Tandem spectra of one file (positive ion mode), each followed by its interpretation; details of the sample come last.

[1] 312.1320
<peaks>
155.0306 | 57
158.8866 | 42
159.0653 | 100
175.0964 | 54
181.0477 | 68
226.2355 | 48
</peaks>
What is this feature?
No annotation. Elutes at 0.8 min. CE 30.

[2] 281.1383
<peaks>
57.0336 | 13 C3H5O+
69.0335 | 32 C4H5O+
85.0282 | 16 C4H5O2+ (C11H16O3 lost)
91.0391 | 9 C3H7O3+ (C12H14O2 lost)
104.9923 | 24
107.0854 | 21 C8H11+ (C7H10O5 lost)
111.0446 | 11 C6H7O2+ (C9H14O3 lost)
112.0958 | 7
119.0864 | 9
129.0542 | 10 C6H9O3+ (C9H12O2 lost)
135.0803 | 100 C9H11O+ (C6H10O4 lost)
281.1374 | 12 precursor
</peaks>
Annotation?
Composition C15H21O5+; not identified further. Estimated probability 1.00. Elutes at 0.8 min. CE 30.
Possible structures for C15H22O6 [M+H-H2O]+ (probability): Cc1ccc(C2OC(CO)C(O)C(C(O)CO)O2)cc1C (0.27) | Cc1ccc(C2OCC(O)C(C(O)C(O)CO)O2)cc1C (0.09) | Cc1ccc(C2OCC(O)C(C(O)C(O)CO)O2)c(C)c1 (0.07) | not listed (0.57)

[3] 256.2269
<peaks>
58.0653 | 6 C3H8N+ (C12H22O2 lost)
86.0965 | 7 C5H12N+ (C10H18O2 lost)
102.0914 | 6 C5H12NO+ (C10H18O lost)
109.1014 | 6 C8H13+ (C7H17NO2 lost)
114.0720 | 18
155.1185 | 13
180.1752 | 7 C12H22N+ (C3H8O2 lost)
198.1233 | 9
198.1849 | 12 C12H24NO+ (C3H6O lost)
238.1878 | 5
238.2167 | 32 C15H28NO+ (H2O lost)
238.2446 | 6
239.2179 | 6
256.2277 | 100 precursor
</peaks>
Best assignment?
Composition C15H30NO2+; not identified further. Estimated probability 0.98. Elutes at 0.8 min. CE 30.

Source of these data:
Acquired on: Thermo Orbitrap ID-X Tribrid
Run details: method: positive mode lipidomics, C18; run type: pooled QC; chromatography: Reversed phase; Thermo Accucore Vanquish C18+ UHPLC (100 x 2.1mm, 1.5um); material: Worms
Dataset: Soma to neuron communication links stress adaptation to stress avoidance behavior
